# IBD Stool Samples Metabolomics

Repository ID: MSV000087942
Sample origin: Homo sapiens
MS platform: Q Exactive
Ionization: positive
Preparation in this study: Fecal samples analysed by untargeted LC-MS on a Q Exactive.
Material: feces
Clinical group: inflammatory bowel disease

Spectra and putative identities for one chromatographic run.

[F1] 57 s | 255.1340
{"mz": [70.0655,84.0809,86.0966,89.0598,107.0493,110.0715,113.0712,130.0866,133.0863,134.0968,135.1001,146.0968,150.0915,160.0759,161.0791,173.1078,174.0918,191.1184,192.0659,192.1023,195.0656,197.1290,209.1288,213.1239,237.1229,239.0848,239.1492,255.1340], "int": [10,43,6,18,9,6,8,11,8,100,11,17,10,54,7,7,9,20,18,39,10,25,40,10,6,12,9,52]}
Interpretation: Ion formula C12H19N2O4+; adduct and structure open.
Peak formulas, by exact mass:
  m/z 70.0655 C4H8N+
  m/z 84.0809 C5H10N+
  m/z 86.0966 C5H12N+
  m/z 89.0598 C4H9O2+
  m/z 107.0493 C7H7O+
  m/z 113.0712 C5H9N2O+
  m/z 130.0866 C6H12NO2+
  m/z 133.0863 C6H13O3+
  m/z 134.0968 C9H12N+
  m/z 146.0968 C10H12N+
  m/z 150.0915 C9H12NO+
  m/z 160.0759 C10H10NO+ loss of C2H9NO3
  m/z 173.1078 C11H13N2+ loss of CH6O4
  m/z 174.0918 C11H12NO+ loss of CH7NO3
  m/z 191.1184 C11H15N2O+ loss of CH2O2 + H2O
  m/z 192.0659 C10H10NO3+ loss of C2H9NO
  m/z 192.1023 C11H14NO2+ loss of CH5NO2
  m/z 195.0656 C10H11O4+ loss of C2H8N2
  m/z 197.1290 C10H17N2O2+ loss of C2H2O2
  m/z 209.1288 C11H17N2O2+ loss of CH2O2
  m/z 213.1239 C10H17N2O3+ loss of C2H2O
  m/z 237.1229 C12H17N2O3+ loss of H2O
  m/z 255.1340 C12H19N2O4+ (precursor)

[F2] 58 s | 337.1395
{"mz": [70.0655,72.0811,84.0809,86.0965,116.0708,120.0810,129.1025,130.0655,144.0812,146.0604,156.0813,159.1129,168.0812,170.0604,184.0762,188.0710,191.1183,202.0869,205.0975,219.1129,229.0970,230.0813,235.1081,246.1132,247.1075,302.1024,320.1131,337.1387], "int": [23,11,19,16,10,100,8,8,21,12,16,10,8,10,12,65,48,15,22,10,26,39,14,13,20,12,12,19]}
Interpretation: C16H21N2O6+; most likely C16H20N2O6 as [M+H]+. No structure assigned.
Structure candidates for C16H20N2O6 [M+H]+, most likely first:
  NC(Cc1cn(C2OC(CO)C(O)C2O)c2ccccc12)C(=O)O (in silico) 0.13
  NC(Cc1cn(C2OCC(O)C(O)C2O)c2ccccc12)C(=O)O 0.06
  NC(Cc1c(C2OCC(O)C(O)C2O)[nH]c2ccccc12)C(=O)O 0.05
  something else 0.76
Peak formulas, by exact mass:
  m/z 70.0655 C4H8N+
  m/z 72.0811 C4H10N+
  m/z 84.0809 C5H10N+
  m/z 86.0965 C5H12N+
  m/z 116.0708 C5H10NO2+
  m/z 120.0810 C8H10N+
  m/z 129.1025 C6H13N2O+
  m/z 130.0655 C9H8N+
  m/z 144.0812 C10H10N+
  m/z 146.0604 C9H8NO+
  m/z 156.0813 C11H10N+
  m/z 159.1129 C7H15N2O2+
  m/z 168.0812 C12H10N+
  m/z 170.0604 C11H8NO+
  m/z 184.0762 C12H10NO+
  m/z 188.0710 C11H10NO2+
  m/z 191.1183 C11H15N2O+
  m/z 202.0869 C12H12NO2+
  m/z 205.0975 C11H13N2O2+
  m/z 219.1129 C12H15N2O2+
  m/z 229.0970 C13H13N2O2+
  m/z 230.0813 C13H12NO3+
  m/z 235.1081 C12H15N2O3+
  m/z 246.1132 C14H16NO3+ loss of C2H5NO3
  m/z 247.1075 C13H15N2O3+ loss of C3H6O3
  m/z 302.1024 C16H16NO5+ loss of H2O + NH3
  m/z 320.1131 C16H18NO6+ loss of NH3
  m/z 337.1387 C16H21N2O6+ (precursor)

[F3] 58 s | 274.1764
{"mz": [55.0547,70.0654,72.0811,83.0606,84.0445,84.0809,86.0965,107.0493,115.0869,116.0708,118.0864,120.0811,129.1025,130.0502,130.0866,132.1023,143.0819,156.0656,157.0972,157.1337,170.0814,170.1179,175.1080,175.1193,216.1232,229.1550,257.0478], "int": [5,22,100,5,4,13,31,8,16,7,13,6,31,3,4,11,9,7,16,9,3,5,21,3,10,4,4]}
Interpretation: C12H24N3O4+; most likely C12H23N3O4 as [M+H]+. No structure assigned.
Peak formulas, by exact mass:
  m/z 55.0547 C4H7+
  m/z 70.0654 C4H8N+
  m/z 72.0811 C4H10N+
  m/z 83.0606 C4H7N2+
  m/z 84.0445 C4H6NO+
  m/z 84.0809 C5H10N+
  m/z 86.0965 C5H12N+
  m/z 107.0493 C7H7O+
  m/z 115.0869 C5H11N2O+
  m/z 116.0708 C5H10NO2+
  m/z 118.0864 C5H12NO2+
  m/z 120.0811 C8H10N+
  m/z 129.1025 C6H13N2O+
  m/z 132.1023 C6H14NO2+
  m/z 143.0819 C6H11N2O2+
  m/z 156.0656 C7H10NO3+
  m/z 157.0972 C7H13N2O2+
  m/z 157.1337 C8H17N2O+
  m/z 170.1179 C9H16NO2+
  m/z 175.1080 C7H15N2O3+ loss of C5H9NO
  m/z 216.1232 C10H18NO4+ loss of C2H6N2

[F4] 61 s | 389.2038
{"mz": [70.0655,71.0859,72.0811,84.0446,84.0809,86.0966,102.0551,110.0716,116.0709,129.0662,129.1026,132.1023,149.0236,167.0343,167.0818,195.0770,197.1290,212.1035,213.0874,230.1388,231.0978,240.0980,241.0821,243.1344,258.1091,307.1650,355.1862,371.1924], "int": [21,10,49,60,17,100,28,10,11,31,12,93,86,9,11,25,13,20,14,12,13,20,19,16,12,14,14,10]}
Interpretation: C16H29N4O7+; most likely C16H28N4O7 as [M+H]+. No structure assigned.
Structure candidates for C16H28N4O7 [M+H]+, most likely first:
  Glu-Gln-Leu, CC(C)CC(NC(=O)C(CCC(N)=O)NC(=O)C(N)CCC(=O)O)C(=O)O 0.18
  Gln-Glu-Leu, CC(C)CC(NC(=O)C(CCC(=O)O)NC(=O)C(N)CCC(N)=O)C(=O)O 0.06
  Glu-Gln-Ile, CCC(C)C(NC(=O)C(CCC(N)=O)NC(=O)C(N)CCC(=O)O)C(=O)O 0.04
  something else 0.72
Peak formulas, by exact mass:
  m/z 70.0655 C4H8N+
  m/z 71.0859 C5H11+
  m/z 72.0811 C4H10N+
  m/z 84.0446 C4H6NO+
  m/z 84.0809 C5H10N+
  m/z 86.0966 C5H12N+
  m/z 102.0551 C4H8NO2+
  m/z 110.0716 C5H8N3+
  m/z 116.0709 C5H10NO2+
  m/z 129.0662 C5H9N2O2+
  m/z 129.1026 C6H13N2O+
  m/z 132.1023 C6H14NO2+
  m/z 149.0236 C8H5O3+
  m/z 167.0343 C8H7O4+
  m/z 167.0818 C8H11N2O2+
  m/z 195.0770 C9H11N2O3+
  m/z 197.1290 C10H17N2O2+
  m/z 212.1035 C9H14N3O3+
  m/z 213.0874 C9H13N2O4+
  m/z 230.1388 C11H20NO4+
  m/z 231.0978 C9H15N2O5+
  m/z 240.0980 C10H14N3O4+
  m/z 241.0821 C10H13N2O5+
  m/z 243.1344 C11H19N2O4+
  m/z 258.1091 C10H16N3O5+
  m/z 371.1924 C16H27N4O6+ loss of H2O

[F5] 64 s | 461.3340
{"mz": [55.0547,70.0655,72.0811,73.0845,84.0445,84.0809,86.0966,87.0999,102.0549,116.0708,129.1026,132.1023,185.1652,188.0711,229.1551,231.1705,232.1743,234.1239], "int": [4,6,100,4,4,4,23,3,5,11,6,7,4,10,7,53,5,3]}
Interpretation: Ion formula C22H45N4O6+; adduct and structure open. Class: Carboxylic acids and derivatives.
Peak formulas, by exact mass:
  m/z 55.0547 C4H7+
  m/z 70.0655 C4H8N+
  m/z 72.0811 C4H10N+
  m/z 84.0445 C4H6NO+
  m/z 84.0809 C5H10N+
  m/z 86.0966 C5H12N+
  m/z 102.0549 C4H8NO2+
  m/z 116.0708 C5H10NO2+
  m/z 129.1026 C6H13N2O+
  m/z 132.1023 C6H14NO2+
  m/z 185.1652 C10H21N2O+
  m/z 188.0711 C11H10NO2+
  m/z 229.1551 C11H21N2O3+
  m/z 231.1705 C11H23N2O3+

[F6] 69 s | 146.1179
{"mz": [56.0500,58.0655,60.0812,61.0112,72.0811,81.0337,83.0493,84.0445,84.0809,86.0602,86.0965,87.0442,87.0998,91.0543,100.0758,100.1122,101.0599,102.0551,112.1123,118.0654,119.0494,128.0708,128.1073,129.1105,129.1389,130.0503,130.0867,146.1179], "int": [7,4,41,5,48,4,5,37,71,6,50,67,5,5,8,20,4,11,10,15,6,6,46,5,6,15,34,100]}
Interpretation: Ion formula C7H16NO2+; adduct and structure open.
Peak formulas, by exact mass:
  m/z 56.0500 C3H6N+ loss of C4H10O2
  m/z 58.0655 C3H8N+ loss of C4H8O2
  m/z 60.0812 C3H10N+ loss of C4H6O2
  m/z 72.0811 C4H10N+ loss of C3H6O2
  m/z 83.0493 C5H7O+ loss of C2H9NO
  m/z 84.0445 C4H6NO+ loss of C3H10O
  m/z 84.0809 C5H10N+ loss of C2H6O2
  m/z 86.0602 C4H8NO+ loss of C3H8O
  m/z 86.0965 C5H12N+ loss of C2H4O2
  m/z 87.0442 C4H7O2+ loss of C3H9N
  m/z 100.0758 C5H10NO+ loss of C2H6O
  m/z 100.1122 C6H14N+ loss of CH2O2
  m/z 101.0599 C5H9O2+ loss of C2H7N
  m/z 102.0551 C4H8NO2+ loss of C3H8
  m/z 128.1073 C7H14NO+ loss of H2O
  m/z 130.0867 C6H12NO2+ loss of CH4
  m/z 146.1179 C7H16NO2+ (precursor)

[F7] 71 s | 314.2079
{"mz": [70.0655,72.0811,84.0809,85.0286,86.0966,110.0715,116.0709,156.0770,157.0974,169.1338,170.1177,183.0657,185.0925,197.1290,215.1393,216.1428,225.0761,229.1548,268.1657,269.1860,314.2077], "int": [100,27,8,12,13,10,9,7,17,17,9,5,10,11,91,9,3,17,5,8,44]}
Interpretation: C15H28N3O4+; most likely C15H27N3O4 as [M+H]+. No structure assigned.
Structure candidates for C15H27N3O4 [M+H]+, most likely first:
  Val-Pro-Val, CC(C)C(N)C(=O)N1CCCC1C(=O)NC(C(=O)O)C(C)C 0.22
  Pro-Val-Val, CC(C)C(NC(=O)C(NC(=O)C1CCCN1)C(C)C)C(=O)O 0.08
  Val-Val-Pro, CC(C)C(N)C(=O)NC(C(=O)N1CCCC1C(=O)O)C(C)C 0.06
  something else 0.64
Peak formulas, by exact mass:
  m/z 70.0655 C4H8N+
  m/z 72.0811 C4H10N+
  m/z 84.0809 C5H10N+
  m/z 85.0286 C4H5O2+
  m/z 86.0966 C5H12N+
  m/z 110.0715 C5H8N3+
  m/z 116.0709 C5H10NO2+
  m/z 156.0770 C6H10N3O2+
  m/z 157.0974 C7H13N2O2+
  m/z 169.1338 C9H17N2O+
  m/z 170.1177 C9H16NO2+
  m/z 183.0657 C9H11O4+
  m/z 185.0925 C8H13N2O3+
  m/z 197.1290 C10H17N2O2+
  m/z 215.1393 C10H19N2O3+ loss of C5H9NO
  m/z 229.1548 C11H21N2O3+ loss of C4H7NO
  m/z 268.1657 C13H22N3O3+ loss of C2H6O
  m/z 269.1860 C14H25N2O3+ loss of CH3NO
  m/z 314.2077 C15H28N3O4+ (precursor)

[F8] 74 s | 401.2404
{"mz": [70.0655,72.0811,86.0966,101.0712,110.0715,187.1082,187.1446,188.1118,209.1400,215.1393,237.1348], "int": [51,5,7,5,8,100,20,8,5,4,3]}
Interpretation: C18H33N4O6+; most likely C18H32N4O6 as [M+H]+. No structure assigned.
Structure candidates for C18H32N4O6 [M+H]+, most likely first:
  CCC(C)C(NC(=O)C(N)C(C)O)C(=O)N1CCCC1C(=O)NC(C)C(=O)O (in silico) 0.08
  CC(C)CC(NC(=O)C(N)C(C)O)C(=O)N1CCCC1C(=O)NC(C)C(=O)O (in silico) 0.06
  something else 0.86
Peak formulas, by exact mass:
  m/z 70.0655 C4H8N+
  m/z 72.0811 C4H10N+
  m/z 86.0966 C5H12N+
  m/z 101.0712 C4H9N2O+
  m/z 110.0715 C5H8N3+
  m/z 187.1082 C8H15N2O3+
  m/z 187.1446 C9H19N2O2+
  m/z 209.1400 C10H17N4O+

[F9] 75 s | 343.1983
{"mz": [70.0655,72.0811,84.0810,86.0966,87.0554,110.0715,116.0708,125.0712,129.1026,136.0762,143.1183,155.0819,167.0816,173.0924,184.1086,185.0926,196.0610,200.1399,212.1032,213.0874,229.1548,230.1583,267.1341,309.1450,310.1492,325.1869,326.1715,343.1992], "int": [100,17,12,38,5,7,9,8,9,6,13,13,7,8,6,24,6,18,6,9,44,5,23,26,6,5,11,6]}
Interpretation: C15H27N4O5+; most likely C15H26N4O5 as [M+H]+. No structure assigned.
Structure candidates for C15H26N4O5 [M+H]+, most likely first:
  Asn-Ile-Pro, CCC(C)C(NC(=O)C(N)CC(N)=O)C(=O)N1CCCC1C(=O)O 0.12
  Asn-Leu-Pro, CC(C)CC(NC(=O)C(N)CC(N)=O)C(=O)N1CCCC1C(=O)O 0.05
  something else 0.83
Peak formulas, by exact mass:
  m/z 70.0655 C4H8N+
  m/z 72.0811 C4H10N+
  m/z 84.0810 C5H10N+
  m/z 86.0966 C5H12N+
  m/z 87.0554 C3H7N2O+
  m/z 110.0715 C5H8N3+
  m/z 116.0708 C5H10NO2+
  m/z 125.0712 C6H9N2O+
  m/z 129.1026 C6H13N2O+
  m/z 136.0762 C8H10NO+
  m/z 143.1183 C7H15N2O+
  m/z 155.0819 C7H11N2O2+
  m/z 167.0816 C8H11N2O2+
  m/z 173.0924 C7H13N2O3+
  m/z 184.1086 C8H14N3O2+
  m/z 185.0926 C8H13N2O3+
  m/z 196.0610 C9H10NO4+
  m/z 200.1399 C9H18N3O2+
  m/z 212.1032 C9H14N3O3+
  m/z 213.0874 C9H13N2O4+
  m/z 229.1548 C11H21N2O3+
  m/z 267.1341 C13H19N2O4+ loss of C2H8N2O
  m/z 325.1869 C15H25N4O4+ loss of H2O
  m/z 326.1715 C15H24N3O5+ loss of NH3
  m/z 343.1992 C15H27N4O5+ (precursor)

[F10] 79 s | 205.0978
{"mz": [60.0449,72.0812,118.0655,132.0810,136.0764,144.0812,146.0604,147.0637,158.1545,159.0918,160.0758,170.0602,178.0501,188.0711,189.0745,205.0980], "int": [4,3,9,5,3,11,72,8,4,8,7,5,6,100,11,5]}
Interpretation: Tentative: Tryptophan (C11H12N2O2, [M+H]+), NC(Cc1c[nH]c2ccccc12)C(=O)O, or a close isomer. Ambiguous: O=C(O)CNCc1c[nH]c2ccccc12 fits too. Class: Organoheterocyclic compounds > Indoles and derivatives.
Peak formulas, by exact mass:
  m/z 118.0655 C8H8N+ loss of C3H5NO2
  m/z 132.0810 C9H10N+ loss of C2H3NO2
  m/z 144.0812 C10H10N+ loss of CH3NO2
  m/z 146.0604 C9H8NO+ loss of C2H5NO
  m/z 159.0918 C10H11N2+ loss of CH2O2
  m/z 160.0758 C10H10NO+ loss of CH3NO
  m/z 170.0602 C11H8NO+ loss of H2O + NH3
  m/z 188.0711 C11H10NO2+ loss of NH3
  m/z 205.0980 C11H13N2O2+ (precursor)

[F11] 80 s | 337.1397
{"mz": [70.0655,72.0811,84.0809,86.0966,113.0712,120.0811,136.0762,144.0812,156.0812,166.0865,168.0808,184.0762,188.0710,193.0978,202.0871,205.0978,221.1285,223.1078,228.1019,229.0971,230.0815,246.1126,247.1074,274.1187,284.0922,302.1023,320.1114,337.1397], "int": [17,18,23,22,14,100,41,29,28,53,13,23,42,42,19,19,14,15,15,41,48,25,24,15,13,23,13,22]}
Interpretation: Best ion formula, uncertain: C16H21N2O6+.
Peak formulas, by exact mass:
  m/z 70.0655 C4H8N+
  m/z 72.0811 C4H10N+
  m/z 84.0809 C5H10N+
  m/z 86.0966 C5H12N+
  m/z 113.0712 C5H9N2O+
  m/z 120.0811 C8H10N+
  m/z 136.0762 C8H10NO+
  m/z 144.0812 C10H10N+
  m/z 156.0812 C11H10N+
  m/z 166.0865 C9H12NO2+
  m/z 168.0808 C12H10N+
  m/z 184.0762 C12H10NO+
  m/z 188.0710 C11H10NO2+
  m/z 193.0978 C10H13N2O2+
  m/z 202.0871 C12H12NO2+
  m/z 205.0978 C11H13N2O2+
  m/z 221.1285 C12H17N2O2+
  m/z 223.1078 C11H15N2O3+
  m/z 228.1019 C14H14NO2+
  m/z 229.0971 C13H13N2O2+
  m/z 230.0815 C13H12NO3+
  m/z 246.1126 C14H16NO3+ loss of C2H5NO3
  m/z 247.1074 C13H15N2O3+ loss of C3H6O3
  m/z 284.0922 C16H14NO4+ loss of 2 H2O + NH3
  m/z 302.1023 C16H16NO5+ loss of H2O + NH3
  m/z 337.1397 C16H21N2O6+ (precursor)

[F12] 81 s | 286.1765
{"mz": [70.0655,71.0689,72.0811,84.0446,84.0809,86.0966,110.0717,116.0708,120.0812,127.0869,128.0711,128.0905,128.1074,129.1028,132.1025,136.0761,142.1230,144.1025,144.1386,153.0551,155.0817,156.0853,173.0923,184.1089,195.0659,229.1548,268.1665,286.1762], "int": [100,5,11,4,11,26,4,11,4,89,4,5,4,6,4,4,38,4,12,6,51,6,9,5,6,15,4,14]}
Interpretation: C13H24N3O4+; most likely C13H23N3O4 as [M+H]+. No structure assigned.
Structure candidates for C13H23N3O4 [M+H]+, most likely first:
  Gly-Pro-Ile, CCC(C)C(NC(=O)C1CCCN1C(=O)CN)C(=O)O 0.15
  Gly-Pro-Leu, CC(C)CC(NC(=O)C1CCCN1C(=O)CN)C(=O)O 0.10
  something else 0.75
Peak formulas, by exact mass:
  m/z 70.0655 C4H8N+
  m/z 72.0811 C4H10N+
  m/z 84.0809 C5H10N+
  m/z 86.0966 C5H12N+
  m/z 110.0717 C5H8N3+
  m/z 116.0708 C5H10NO2+
  m/z 120.0812 C8H10N+
  m/z 127.0869 C6H11N2O+
  m/z 128.1074 C7H14NO+
  m/z 129.1028 C6H13N2O+
  m/z 132.1025 C6H14NO2+
  m/z 136.0761 C8H10NO+
  m/z 142.1230 C8H16NO+
  m/z 144.1386 C8H18NO+
  m/z 153.0551 C8H9O3+
  m/z 155.0817 C7H11N2O2+
  m/z 173.0923 C7H13N2O3+
  m/z 184.1089 C8H14N3O2+
  m/z 229.1548 C11H21N2O3+ loss of C2H3NO
  m/z 286.1762 C13H24N3O4+ (precursor)

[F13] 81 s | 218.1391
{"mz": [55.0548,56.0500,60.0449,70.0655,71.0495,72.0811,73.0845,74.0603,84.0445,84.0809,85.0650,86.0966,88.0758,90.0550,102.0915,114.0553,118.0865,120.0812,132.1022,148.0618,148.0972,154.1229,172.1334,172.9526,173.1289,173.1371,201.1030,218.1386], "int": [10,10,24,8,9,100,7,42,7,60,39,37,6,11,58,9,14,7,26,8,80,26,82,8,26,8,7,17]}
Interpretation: Ion formula C10H20NO4+; adduct and structure open. Class: Carboxylic acids and derivatives.
Peak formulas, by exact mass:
  m/z 55.0548 C4H7+
  m/z 56.0500 C3H6N+
  m/z 60.0449 C2H6NO+
  m/z 70.0655 C4H8N+
  m/z 71.0495 C4H7O+
  m/z 72.0811 C4H10N+
  m/z 74.0603 C3H8NO+
  m/z 84.0445 C4H6NO+
  m/z 84.0809 C5H10N+
  m/z 85.0650 C5H9O+
  m/z 86.0966 C5H12N+
  m/z 88.0758 C4H10NO+
  m/z 90.0550 C3H8NO2+
  m/z 102.0915 C5H12NO+
  m/z 114.0553 C5H8NO2+
  m/z 118.0865 C5H12NO2+
  m/z 120.0812 C8H10N+ loss of C2H10O4
  m/z 132.1022 C6H14NO2+ loss of C4H6O2
  m/z 148.0972 C6H14NO3+ loss of C4H6O
  m/z 154.1229 C9H16NO+ loss of CH2O2 + H2O
  m/z 172.1334 C9H18NO2+ loss of CH2O2
  m/z 218.1386 C10H20NO4+ (precursor)

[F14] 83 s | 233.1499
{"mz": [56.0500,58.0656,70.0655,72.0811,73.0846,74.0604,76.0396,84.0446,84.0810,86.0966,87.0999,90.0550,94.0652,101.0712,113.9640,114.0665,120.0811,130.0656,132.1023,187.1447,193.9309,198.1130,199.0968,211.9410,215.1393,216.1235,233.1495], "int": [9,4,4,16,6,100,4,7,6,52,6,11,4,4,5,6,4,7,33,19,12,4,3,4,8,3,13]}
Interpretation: Ion formula C10H21N2O4+; adduct and structure open. Class: Carboxylic acids and derivatives.
Peak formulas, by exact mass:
  m/z 56.0500 C3H6N+
  m/z 58.0656 C3H8N+
  m/z 70.0655 C4H8N+
  m/z 72.0811 C4H10N+
  m/z 74.0604 C3H8NO+
  m/z 76.0396 C2H6NO2+
  m/z 84.0446 C4H6NO+
  m/z 84.0810 C5H10N+
  m/z 86.0966 C5H12N+
  m/z 90.0550 C3H8NO2+
  m/z 94.0652 C6H8N+
  m/z 101.0712 C4H9N2O+
  m/z 120.0811 C8H10N+
  m/z 130.0656 C9H8N+
  m/z 132.1023 C6H14NO2+
  m/z 187.1447 C9H19N2O2+ loss of CH2O2
  m/z 198.1130 C10H16NO3+ loss of H2O + NH3
  m/z 215.1393 C10H19N2O3+ loss of H2O
  m/z 233.1495 C10H21N2O4+ (precursor)

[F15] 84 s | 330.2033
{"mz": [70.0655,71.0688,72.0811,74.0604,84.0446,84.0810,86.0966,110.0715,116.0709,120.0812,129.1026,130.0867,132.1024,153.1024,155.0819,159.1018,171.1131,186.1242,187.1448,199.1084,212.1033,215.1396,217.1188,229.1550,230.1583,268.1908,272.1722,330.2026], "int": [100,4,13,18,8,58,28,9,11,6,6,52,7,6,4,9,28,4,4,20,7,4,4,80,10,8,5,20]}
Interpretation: C15H28N3O5+; most likely C15H27N3O5 as [M+H]+. No structure assigned.
Peak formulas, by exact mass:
  m/z 70.0655 C4H8N+
  m/z 72.0811 C4H10N+
  m/z 74.0604 C3H8NO+
  m/z 84.0446 C4H6NO+
  m/z 84.0810 C5H10N+
  m/z 86.0966 C5H12N+
  m/z 110.0715 C5H8N3+
  m/z 116.0709 C5H10NO2+
  m/z 120.0812 C8H10N+
  m/z 129.1026 C6H13N2O+
  m/z 130.0867 C6H12NO2+
  m/z 132.1024 C6H14NO2+
  m/z 153.1024 C8H13N2O+
  m/z 155.0819 C7H11N2O2+
  m/z 159.1018 C8H15O3+
  m/z 171.1131 C8H15N2O2+
  m/z 187.1448 C9H19N2O2+
  m/z 199.1084 C9H15N2O3+
  m/z 212.1033 C9H14N3O3+
  m/z 215.1396 C10H19N2O3+
  m/z 229.1550 C11H21N2O3+
  m/z 330.2026 C15H28N3O5+ (precursor)

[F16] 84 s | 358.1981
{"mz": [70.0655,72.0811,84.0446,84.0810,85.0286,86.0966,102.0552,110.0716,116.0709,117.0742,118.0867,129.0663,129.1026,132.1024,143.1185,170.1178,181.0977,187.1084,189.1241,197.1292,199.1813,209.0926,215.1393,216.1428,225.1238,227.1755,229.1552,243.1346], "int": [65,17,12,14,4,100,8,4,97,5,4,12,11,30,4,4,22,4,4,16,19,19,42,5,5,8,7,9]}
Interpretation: C16H28N3O6+; most likely C16H27N3O6 as [M+H]+. No structure assigned.
Peak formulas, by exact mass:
  m/z 70.0655 C4H8N+
  m/z 72.0811 C4H10N+
  m/z 84.0446 C4H6NO+
  m/z 84.0810 C5H10N+
  m/z 86.0966 C5H12N+
  m/z 102.0552 C4H8NO2+
  m/z 110.0716 C5H8N3+
  m/z 116.0709 C5H10NO2+
  m/z 118.0867 C5H12NO2+
  m/z 129.0663 C5H9N2O2+
  m/z 129.1026 C6H13N2O+
  m/z 132.1024 C6H14NO2+
  m/z 170.1178 C9H16NO2+
  m/z 181.0977 C9H13N2O2+
  m/z 187.1084 C8H15N2O3+
  m/z 197.1292 C10H17N2O2+
  m/z 199.1813 C11H23N2O+
  m/z 209.0926 C10H13N2O3+
  m/z 215.1393 C10H19N2O3+
  m/z 225.1238 C11H17N2O3+
  m/z 227.1755 C12H23N2O2+
  m/z 229.1552 C11H21N2O3+
  m/z 243.1346 C11H19N2O4+

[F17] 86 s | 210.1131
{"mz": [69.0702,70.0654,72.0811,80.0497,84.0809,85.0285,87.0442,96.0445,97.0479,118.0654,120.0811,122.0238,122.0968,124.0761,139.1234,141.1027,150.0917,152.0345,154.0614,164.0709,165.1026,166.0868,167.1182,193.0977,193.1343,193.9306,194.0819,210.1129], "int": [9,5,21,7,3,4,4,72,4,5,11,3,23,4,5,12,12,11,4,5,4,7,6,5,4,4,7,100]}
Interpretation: Ion formula C11H16NO3+; adduct and structure open.
Peak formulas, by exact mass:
  m/z 69.0702 C5H9+
  m/z 70.0654 C4H8N+
  m/z 72.0811 C4H10N+
  m/z 80.0497 C5H6N+
  m/z 84.0809 C5H10N+
  m/z 85.0285 C4H5O2+
  m/z 87.0442 C4H7O2+
  m/z 96.0445 C5H6NO+
  m/z 118.0654 C8H8N+ loss of C3H8O3
  m/z 120.0811 C8H10N+ loss of C3H6O3
  m/z 122.0238 C6H4NO2+ loss of C5H12O
  m/z 122.0968 C8H12N+ loss of C3H4O3
  m/z 124.0761 C7H10NO+ loss of C4H6O2
  m/z 150.0917 C9H12NO+ loss of C2H4O2
  m/z 152.0345 C7H6NO3+ loss of C4H10
  m/z 164.0709 C9H10NO2+ loss of C2H6O
  m/z 166.0868 C9H12NO2+ loss of C2H4O
  m/z 194.0819 C10H12NO3+ loss of CH4
  m/z 210.1129 C11H16NO3+ (precursor)

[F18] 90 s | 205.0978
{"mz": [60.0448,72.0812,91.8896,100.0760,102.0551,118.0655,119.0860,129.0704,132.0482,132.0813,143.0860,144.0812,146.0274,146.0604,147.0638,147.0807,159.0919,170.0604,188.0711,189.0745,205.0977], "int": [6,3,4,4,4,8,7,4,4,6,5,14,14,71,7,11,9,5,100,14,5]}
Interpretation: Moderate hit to Tryptophan, NC(Cc1c[nH]c2ccccc12)C(=O)O; C11H12N2O2 as [M+H]+. The formula is firmer than the structure. Could also be O=C(O)CNCc1c[nH]c2ccccc12. Belongs to Organoheterocyclic compounds > Indoles and derivatives.
Peak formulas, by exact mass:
  m/z 118.0655 C8H8N+ loss of C3H5NO2
  m/z 132.0813 C9H10N+ loss of C2H3NO2
  m/z 144.0812 C10H10N+ loss of CH3NO2
  m/z 146.0604 C9H8NO+ loss of C2H5NO
  m/z 159.0919 C10H11N2+ loss of CH2O2
  m/z 170.0604 C11H8NO+ loss of H2O + NH3
  m/z 188.0711 C11H10NO2+ loss of NH3
  m/z 205.0977 C11H13N2O2+ (precursor)

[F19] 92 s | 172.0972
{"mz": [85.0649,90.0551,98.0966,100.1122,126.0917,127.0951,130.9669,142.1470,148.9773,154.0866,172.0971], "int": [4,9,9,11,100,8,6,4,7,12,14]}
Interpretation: C8H14NO3+; most likely C8H13NO3 as [M+H]+. No structure assigned.
Peak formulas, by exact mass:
  m/z 90.0551 C3H8NO2+ loss of C5H6O
  m/z 98.0966 C6H12N+ loss of C2H2O3
  m/z 100.1122 C6H14N+ loss of C2O3
  m/z 126.0917 C7H12NO+ loss of CH2O2
  m/z 154.0866 C8H12NO2+ loss of H2O
  m/z 172.0971 C8H14NO3+ (precursor)

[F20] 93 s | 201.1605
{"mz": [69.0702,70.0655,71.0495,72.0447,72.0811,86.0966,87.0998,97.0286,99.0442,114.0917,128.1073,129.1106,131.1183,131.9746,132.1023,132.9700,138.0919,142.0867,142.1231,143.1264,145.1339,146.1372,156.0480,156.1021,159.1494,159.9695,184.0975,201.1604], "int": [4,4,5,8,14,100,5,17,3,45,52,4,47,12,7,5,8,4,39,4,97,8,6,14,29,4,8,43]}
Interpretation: C10H20N2O2, [M+H]+: CCC(=O)NCCCCCNC(C)=O or an isomer (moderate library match).
Peak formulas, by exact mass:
  m/z 69.0702 C5H9+
  m/z 70.0655 C4H8N+
  m/z 72.0447 C3H6NO+
  m/z 72.0811 C4H10N+
  m/z 86.0966 C5H12N+
  m/z 114.0917 C6H12NO+ loss of C4H9NO
  m/z 128.1073 C7H14NO+ loss of C3H7NO
  m/z 131.1183 C6H15N2O+ loss of C4H6O
  m/z 138.0919 C8H12NO+ loss of C2H9NO
  m/z 142.1231 C8H16NO+ loss of C2H5NO
  m/z 145.1339 C7H17N2O+ loss of C3H4O
  m/z 159.1494 C8H19N2O+ loss of C2H2O
  m/z 201.1604 C10H21N2O2+ (precursor)
